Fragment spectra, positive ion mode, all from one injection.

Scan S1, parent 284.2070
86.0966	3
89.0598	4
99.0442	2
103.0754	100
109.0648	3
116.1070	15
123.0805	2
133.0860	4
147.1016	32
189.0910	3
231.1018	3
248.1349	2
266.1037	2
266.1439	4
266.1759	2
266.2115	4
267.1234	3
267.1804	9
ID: Ion C12H30NO6+, likely [M+NH4]+ of C12H26O6; structure open. Class: Organooxygen compounds. (p = 0.94). Retention 250 s.
Chance of each structure for C12H26O6 [M+NH4]+: 2,5,8,11,14,17-Hexaoxaoctadecane, COCCOCCOCCOCCOCCOC 30% | COCCOCCOCCOCCOCCCO 13% | COCCOCCOCCOCCOCC(C)O 4% | other 53%
Peak formulas, by exact mass: 89.0598: C4H9O2+ loss of C8H21NO4 | 103.0754: C5H11O2+ loss of C7H19NO4 | 147.1016: C7H15O3+ loss of C5H15NO3 | 267.1804: C12H27O6+ loss of NH3

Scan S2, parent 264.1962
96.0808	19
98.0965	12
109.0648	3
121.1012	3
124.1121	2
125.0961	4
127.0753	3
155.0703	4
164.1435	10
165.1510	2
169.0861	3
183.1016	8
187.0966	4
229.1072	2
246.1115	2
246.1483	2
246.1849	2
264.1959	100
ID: Ion formula C16H26NO2+; adduct and structure open. (p = 0.99). Retention 252 s.
Peak formulas, by exact mass: 96.0808: C6H10N+ loss of C10H16O2 | 98.0965: C6H12N+ loss of C10H14O2 | 109.0648: C7H9O+ loss of C9H17NO | 124.1121: C8H14N+ loss of C8H12O2 | 125.0961: C8H13O+ loss of C8H13NO | 127.0753: C7H11O2+ loss of C9H15N | 164.1435: C11H18N+ loss of C5H8O2 | 246.1849: C16H24NO+ loss of H2O | 264.1959: C16H26NO2+ precursor

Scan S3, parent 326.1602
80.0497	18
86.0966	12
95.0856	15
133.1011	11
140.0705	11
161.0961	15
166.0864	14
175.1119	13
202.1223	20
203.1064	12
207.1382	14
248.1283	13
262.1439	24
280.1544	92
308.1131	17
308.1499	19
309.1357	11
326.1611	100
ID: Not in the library, but it fragments like 3-Pyrrolidineacetic acid, 2-carboxy-4-[(1Z,3E,5R)-5-carboxy-1-methyl-1,3-hexadien-1-yl]-, (2S,3S,4S)- (CC(=CC=CC(C)C(=O)O)C1CNC(C(=O)O)C1CC(=O)O) offset by +14.0157 = +CH2. 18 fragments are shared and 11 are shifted. So [M+H]+ of C16H23NO6. Reads as one more CH2 (methylated form or homolog). Treat the relationship as a lead only. Retention 253 s.
Peak formulas, by exact mass: 80.0497: C5H6N+ | 95.0856: C7H11+ | 140.0705: C7H10NO2+ loss of C9H14O4 | 161.0961: C11H13O+ loss of C5H11NO5 | 166.0864: C9H12NO2+ loss of C7H12O4 | 175.1119: C12H15O+ loss of C4H9NO5 | 202.1223: C13H16NO+ loss of C3H8O5 | 203.1064: C13H15O2+ loss of C3H9NO4 | 207.1382: C13H19O2+ loss of C3H5NO4 | 248.1283: C14H18NO3+ loss of C2H6O3 | 262.1439: C15H20NO3+ loss of CH2O2 + H2O | 280.1544: C15H22NO4+ loss of CH2O2 | 308.1499: C16H22NO5+ loss of H2O | 326.1611: C16H24NO6+ precursor

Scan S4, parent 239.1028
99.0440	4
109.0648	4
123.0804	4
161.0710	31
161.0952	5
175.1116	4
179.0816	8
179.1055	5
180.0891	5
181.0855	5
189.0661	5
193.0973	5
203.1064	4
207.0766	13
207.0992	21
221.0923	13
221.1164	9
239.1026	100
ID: Ion C11H15N2O4+, likely [M+H]+ of C11H14N2O4; structure open. (p = 0.92). Retention 256 s.
Chance of each structure for C11H14N2O4 [M+H]+: 3-[5-(3-methoxy-3-oxopropyl)pyrazin-2-yl]propanoic acid, COC(=O)CCc1cnc(CCC(=O)O)cn1 16% | other 84%
Peak formulas, by exact mass: 99.0440: C5H7O2+ loss of C6H8N2O2 | 109.0648: C7H9O+ loss of C4H6N2O3 | 161.0710: C9H9N2O+ loss of C2H6O3 | 179.0816: C9H11N2O2+ loss of C2H4O2 | 180.0891: C9H12N2O2+• | 181.0855: C10H13O3+ loss of CH2N2O | 189.0661: C10H9N2O2+ loss of CH6O2 | 193.0973: C10H13N2O2+ loss of CH2O2 | 207.0766: C10H11N2O3+ loss of CH4O | 221.0923: C11H13N2O3+ loss of H2O | 239.1026: C11H15N2O4+ precursor

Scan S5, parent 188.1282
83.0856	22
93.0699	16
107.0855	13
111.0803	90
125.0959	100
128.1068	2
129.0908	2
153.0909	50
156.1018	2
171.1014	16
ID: Ion formula C9H18NO3+; adduct and structure open. Class: Lactones. (p = 1.00). Retention 260 s.
Peak formulas, by exact mass: 83.0856: C6H11+ loss of C3H7NO3 | 93.0699: C7H9+ loss of C2H9NO3 | 107.0855: C8H11+ loss of CH7NO3 | 111.0803: C7H11O+ loss of C2H7NO2 | 125.0959: C8H13O+ loss of CH5NO2 | 153.0909: C9H13O2+ loss of H2O + NH3 | 171.1014: C9H15O3+ loss of NH3

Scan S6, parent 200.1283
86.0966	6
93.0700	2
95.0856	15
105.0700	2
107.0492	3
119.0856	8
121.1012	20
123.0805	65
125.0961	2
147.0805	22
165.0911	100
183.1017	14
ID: Ion formula C10H18NO3+; adduct and structure open. (p = 1.00). Retention 263 s.
Peak formulas, by exact mass: 95.0856: C7H11+ loss of C3H7NO3 | 119.0856: C9H11+ loss of CH7NO3 | 147.0805: C10H11O+ loss of 2 H2O + NH3 | 165.0911: C10H13O2+ loss of H2O + NH3 | 183.1017: C10H15O3+ loss of NH3

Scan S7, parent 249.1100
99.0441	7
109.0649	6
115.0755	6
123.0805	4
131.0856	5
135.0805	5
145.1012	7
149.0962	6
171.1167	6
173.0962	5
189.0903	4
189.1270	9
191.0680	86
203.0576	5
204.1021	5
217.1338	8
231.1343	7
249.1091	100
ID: Ion formula C12H18NaO4+; adduct and structure open. Another ion of the same compound would help confirm this. (p = 0.95). Retention 264 s.
Peak formulas, by exact mass: 99.0441: C5H7O2+ loss of C7H11NaO2 | 109.0649: C7H9O+ loss of C5H9NaO3 | 115.0755: C6H11O2+ loss of C6H7NaO2 | 131.0856: C10H11+ loss of C2H7NaO4 | 135.0805: C9H11O+ loss of C3H7NaO3 | 145.1012: C11H13+ loss of CH5NaO4 | 149.0962: C10H13O+ loss of C2H5NaO3 | 173.0962: C12H13O+ loss of H5NaO3 | 189.0903: C12H13O2+ loss of H5NaO2 | 191.0680: C9H12NaO3+ loss of C3H6O | 249.1091: C12H18NaO4+ precursor

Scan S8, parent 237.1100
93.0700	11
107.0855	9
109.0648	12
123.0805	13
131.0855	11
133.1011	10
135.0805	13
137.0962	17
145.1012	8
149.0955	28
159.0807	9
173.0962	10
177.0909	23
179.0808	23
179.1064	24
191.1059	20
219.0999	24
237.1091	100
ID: Ion formula C11H18NaO4+; adduct and structure open. Another ion of the same compound would help confirm this. (p = 0.98). Retention 270 s.
Peak formulas, by exact mass: 93.0700: C7H9+ loss of C4H9NaO4 | 107.0855: C8H11+ loss of C3H7NaO4 | 109.0648: C7H9O+ loss of C4H9NaO3 | 131.0855: C10H11+ loss of CH7NaO4 | 135.0805: C9H11O+ loss of C2H7NaO3 | 137.0962: C9H13O+ loss of C2H5NaO3 | 145.1012: C11H13+ loss of H5NaO4 | 149.0955: C10H13O+ loss of CH5NaO3 | 159.0807: C11H11O+ loss of H7NaO3 | 177.0909: C11H13O2+ loss of H5NaO2 | 179.1064: C11H15O2+ loss of H3NaO2 | 219.0999: C11H16NaO3+ loss of H2O | 237.1091: C11H18NaO4+ precursor

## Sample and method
Source given for the study: environmental samples
Acquired on: Q Exactive
Preparation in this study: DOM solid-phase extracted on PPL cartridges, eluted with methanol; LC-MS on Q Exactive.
Study design: Non-targeted metabolomics of dissolved organic matter extracted from seawater of a Patagonian fjord. Samples were taken at several stations and depths.
Extract: PPL solid-phase extraction, methanol
Setting: water depth 18 m
Material: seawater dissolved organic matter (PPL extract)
Dataset: DOM - Patagonia Fjord
Keywords: DOM, non-targted metabolomics, Sea water, Patagonia
